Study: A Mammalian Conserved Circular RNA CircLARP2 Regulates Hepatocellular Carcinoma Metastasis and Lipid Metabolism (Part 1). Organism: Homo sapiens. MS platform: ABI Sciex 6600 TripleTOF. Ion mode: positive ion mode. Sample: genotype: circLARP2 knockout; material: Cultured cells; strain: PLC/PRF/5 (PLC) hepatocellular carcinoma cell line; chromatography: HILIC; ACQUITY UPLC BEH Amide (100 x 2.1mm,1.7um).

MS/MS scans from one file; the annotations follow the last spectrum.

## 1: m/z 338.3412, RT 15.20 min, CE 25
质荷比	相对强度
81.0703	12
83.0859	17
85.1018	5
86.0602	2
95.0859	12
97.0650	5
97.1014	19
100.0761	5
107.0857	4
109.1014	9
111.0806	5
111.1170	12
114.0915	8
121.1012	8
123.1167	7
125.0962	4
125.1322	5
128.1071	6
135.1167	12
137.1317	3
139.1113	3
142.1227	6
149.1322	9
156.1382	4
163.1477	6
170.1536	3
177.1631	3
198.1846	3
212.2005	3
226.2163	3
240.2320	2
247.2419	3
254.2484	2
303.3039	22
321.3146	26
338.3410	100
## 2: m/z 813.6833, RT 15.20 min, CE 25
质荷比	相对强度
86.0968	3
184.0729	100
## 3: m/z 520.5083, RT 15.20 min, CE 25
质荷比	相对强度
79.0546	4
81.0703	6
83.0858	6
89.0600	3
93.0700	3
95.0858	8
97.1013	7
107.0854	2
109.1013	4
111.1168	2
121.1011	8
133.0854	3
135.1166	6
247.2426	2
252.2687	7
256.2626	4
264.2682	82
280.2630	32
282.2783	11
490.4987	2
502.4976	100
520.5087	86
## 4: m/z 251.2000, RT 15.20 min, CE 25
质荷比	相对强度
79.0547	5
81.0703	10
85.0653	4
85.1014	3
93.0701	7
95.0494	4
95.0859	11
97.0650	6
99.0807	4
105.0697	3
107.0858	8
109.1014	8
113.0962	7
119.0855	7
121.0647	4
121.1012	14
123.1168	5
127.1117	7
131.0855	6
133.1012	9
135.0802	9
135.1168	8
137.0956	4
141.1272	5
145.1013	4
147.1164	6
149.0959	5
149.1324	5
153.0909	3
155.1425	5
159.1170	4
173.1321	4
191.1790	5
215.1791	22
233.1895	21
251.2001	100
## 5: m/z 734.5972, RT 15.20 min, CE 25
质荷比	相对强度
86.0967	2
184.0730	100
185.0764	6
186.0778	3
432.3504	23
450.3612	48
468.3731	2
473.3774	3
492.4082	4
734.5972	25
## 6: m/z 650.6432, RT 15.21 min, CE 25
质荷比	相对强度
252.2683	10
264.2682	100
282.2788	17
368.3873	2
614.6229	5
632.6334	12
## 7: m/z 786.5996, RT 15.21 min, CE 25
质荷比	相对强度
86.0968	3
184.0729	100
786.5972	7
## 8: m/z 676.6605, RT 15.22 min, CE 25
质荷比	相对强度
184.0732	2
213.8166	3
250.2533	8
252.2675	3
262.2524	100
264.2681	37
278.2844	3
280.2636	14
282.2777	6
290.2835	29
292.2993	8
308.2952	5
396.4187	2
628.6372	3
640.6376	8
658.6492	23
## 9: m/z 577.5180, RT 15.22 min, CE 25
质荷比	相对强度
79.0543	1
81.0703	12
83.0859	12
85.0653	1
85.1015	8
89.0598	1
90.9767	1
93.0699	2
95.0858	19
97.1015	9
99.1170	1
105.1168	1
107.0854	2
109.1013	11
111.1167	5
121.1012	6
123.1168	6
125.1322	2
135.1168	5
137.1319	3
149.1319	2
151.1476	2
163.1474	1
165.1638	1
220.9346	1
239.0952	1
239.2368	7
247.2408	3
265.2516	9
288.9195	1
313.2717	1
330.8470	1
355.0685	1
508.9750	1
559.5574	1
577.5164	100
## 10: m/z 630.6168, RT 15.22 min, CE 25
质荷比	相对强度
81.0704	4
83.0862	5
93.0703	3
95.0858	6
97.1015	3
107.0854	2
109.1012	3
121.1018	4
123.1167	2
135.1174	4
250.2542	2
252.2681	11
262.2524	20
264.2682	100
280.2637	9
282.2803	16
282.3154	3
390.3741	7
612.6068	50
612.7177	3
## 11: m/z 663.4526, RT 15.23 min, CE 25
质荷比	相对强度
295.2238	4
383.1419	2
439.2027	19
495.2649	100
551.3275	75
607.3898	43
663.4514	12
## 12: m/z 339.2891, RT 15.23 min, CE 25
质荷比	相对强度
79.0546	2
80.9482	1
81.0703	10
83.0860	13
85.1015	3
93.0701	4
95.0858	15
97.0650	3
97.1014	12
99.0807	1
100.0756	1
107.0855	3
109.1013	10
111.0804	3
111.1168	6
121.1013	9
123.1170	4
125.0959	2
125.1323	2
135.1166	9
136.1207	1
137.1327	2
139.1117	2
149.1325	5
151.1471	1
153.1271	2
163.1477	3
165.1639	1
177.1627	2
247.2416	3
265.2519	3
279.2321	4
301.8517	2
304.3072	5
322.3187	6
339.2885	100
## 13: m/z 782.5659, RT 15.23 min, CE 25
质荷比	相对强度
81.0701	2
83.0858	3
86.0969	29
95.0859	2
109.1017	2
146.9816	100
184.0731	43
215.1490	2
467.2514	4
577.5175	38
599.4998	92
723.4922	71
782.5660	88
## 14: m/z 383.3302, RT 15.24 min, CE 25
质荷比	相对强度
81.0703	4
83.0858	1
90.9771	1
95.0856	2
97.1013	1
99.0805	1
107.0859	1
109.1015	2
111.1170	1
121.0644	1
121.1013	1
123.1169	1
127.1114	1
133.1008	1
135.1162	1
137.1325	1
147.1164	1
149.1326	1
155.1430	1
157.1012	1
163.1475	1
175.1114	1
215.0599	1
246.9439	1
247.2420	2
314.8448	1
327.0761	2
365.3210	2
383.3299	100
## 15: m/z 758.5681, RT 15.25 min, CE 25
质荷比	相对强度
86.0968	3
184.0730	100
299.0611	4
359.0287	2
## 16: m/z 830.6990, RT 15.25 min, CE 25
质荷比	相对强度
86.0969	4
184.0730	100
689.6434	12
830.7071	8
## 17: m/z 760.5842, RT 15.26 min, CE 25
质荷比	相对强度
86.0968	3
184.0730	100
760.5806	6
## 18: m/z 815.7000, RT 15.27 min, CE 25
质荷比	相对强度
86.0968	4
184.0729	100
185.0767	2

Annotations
1 (338.3412): The ion is C22H44NO+. Possibly formed in the source.
2 (813.6833): sphingomyelin; SM 42:2;O2; C47H93N2O6P; [M+H]+.
3 (520.5083): Cer 18:1;O2/16:0, C34H67NO3, [M+H-H2O]+; ceramide by its class-specific fragments.
4 (251.2000): The ion is C16H27O2+.
5 (734.5972): Unknown.
6 (650.6432): Fragments are those of a ceramide. Mass fits Cer 18:1;O2/24:0, C42H83NO3, as [M+H]+. Double-bond positions are not determined.
7 (786.5996): The ion is C44H85NO8P+.
8 (676.6605): Level 3: Cer 44:2;O2 | C44H85NO3 | [M+H]+.
9 (577.5180): The ion is C37H69O4+.
10 (630.6168): Head-group and chain ions give ceramide: Cer 18:1;O2/24:1, C42H81NO3, [M+H-H2O]+.
11 (663.4526): Level 2: Tris(2,4-di-tert-butylphenyl)phosphate | C42H63O4P | [M+H]+ | CC(C)(C)c1ccc(OP(=O)(Oc2ccc(C(C)(C)C)cc2C(C)(C)C)Oc2ccc(C(C)(C)C)cc2C(C)(C)C)c(C(C)(C)C)c1
12 (339.2891): The ion is C21H39O3+. Class: Glycerolipids.
13 (782.5659): [M+Na]+ of PC 34:1, C42H82NO8P.
14 (383.3302): The ion is C27H43O+.
Possible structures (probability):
  3,5-cholestadien-7-one, CC(C)CCCC(C)C1CCC2C3C(=O)C=C4C=CCCC4(C)C3CCC12C as [M+H]+: 14%
  Cholest-4,6-Dien-3-One, CC(C)CCCC(C)C1CCC2C3C=CC4=CC(=O)CCC4(C)C3CCC12C as [M+H]+: 14%
  CC(C)CCCC(C)C1CCC2C3C(C=O)=C4C=CCCC4(C)C3CCC12C as [M+H]+: 4%
  7-Oxocholesterol, CC(C)CCCC(C)C1CCC2C3C(=O)C=C4CC(O)CCC4(C)C3CCC12C as [M+H-H2O]+: 4%
  none of these: 64%
15 (758.5681): Fragments are those of a phosphatidylcholine. Mass fits PC 34:2, C42H80NO8P, as [M+H]+.
16 (830.6990): Lipid: PC O-40:1 (C48H96NO7P, [M+H]+).
17 (760.5842): Ion C42H83NO8P+, likely [M+H]+ of C42H82NO8P; structure open. Class: Glycerophospholipids.
18 (815.7000): [M+H]+ of SM 42:1;O2, C47H95N2O6P.
